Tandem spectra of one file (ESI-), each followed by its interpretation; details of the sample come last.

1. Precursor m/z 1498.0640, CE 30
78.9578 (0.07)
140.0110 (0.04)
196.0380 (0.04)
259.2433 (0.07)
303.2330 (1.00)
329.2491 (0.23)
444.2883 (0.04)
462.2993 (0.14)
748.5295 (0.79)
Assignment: Ion formula C86H151N2O14P2-; adduct and structure open. Class: Glycerophospholipids. Another ion of the same compound would help confirm this. Confidence 0.96. Retention 317 s.

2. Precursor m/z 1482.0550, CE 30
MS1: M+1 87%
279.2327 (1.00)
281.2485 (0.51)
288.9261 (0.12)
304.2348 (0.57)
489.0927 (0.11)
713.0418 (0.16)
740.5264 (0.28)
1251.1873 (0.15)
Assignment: [2M-H]- of PE 36:3, C41H76NO8P. Another ion of the same compound would help confirm this. Confidence 0.92. Retention 307 s.

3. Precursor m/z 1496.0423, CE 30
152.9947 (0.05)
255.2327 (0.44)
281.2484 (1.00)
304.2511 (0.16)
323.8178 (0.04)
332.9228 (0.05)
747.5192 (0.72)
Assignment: Ion formula C80H153O20P2-; adduct and structure open. Class: Glycerophospholipids. Another ion of the same compound would help confirm this. Confidence 0.94. Retention 268 s.

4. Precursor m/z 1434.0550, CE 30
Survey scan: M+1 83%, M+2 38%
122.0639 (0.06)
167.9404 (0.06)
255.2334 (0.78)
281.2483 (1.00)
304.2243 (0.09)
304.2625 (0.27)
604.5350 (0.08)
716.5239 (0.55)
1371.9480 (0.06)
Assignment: Ion formula C78H151N2O16P2-; adduct and structure open. Class: Glycerophospholipids. Another ion of the same compound would help confirm this. Confidence 0.94. Retention 331 s.

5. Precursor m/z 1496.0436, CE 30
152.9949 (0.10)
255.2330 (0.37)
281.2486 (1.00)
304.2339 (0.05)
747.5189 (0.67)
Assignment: Ion formula C80H153O20P2-; adduct and structure open. Class: Glycerophospholipids. Another ion of the same compound would help confirm this. Confidence 0.98. Retention 270 s.

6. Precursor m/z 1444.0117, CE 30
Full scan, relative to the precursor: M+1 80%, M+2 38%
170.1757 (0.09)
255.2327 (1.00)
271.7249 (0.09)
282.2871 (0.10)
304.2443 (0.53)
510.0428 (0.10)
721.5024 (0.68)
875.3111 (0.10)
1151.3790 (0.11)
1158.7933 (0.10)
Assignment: Ion formula C76H149O20P2-; adduct and structure open. Class: Glycerophospholipids. Another ion of the same compound would help confirm this. Confidence 0.91. Retention 266 s.

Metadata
Organism or sample type: Homo sapiens
MS platform: Thermo Q Exactive HF hybrid Orbitrap
Genotype: HADHA knockout
Time: 6 days
Material: iPSC-derived cardiomyocytes
Treatment: fatty acid supplementation
Mass range: highmz
Method: reversed phase C18, negative mode
Data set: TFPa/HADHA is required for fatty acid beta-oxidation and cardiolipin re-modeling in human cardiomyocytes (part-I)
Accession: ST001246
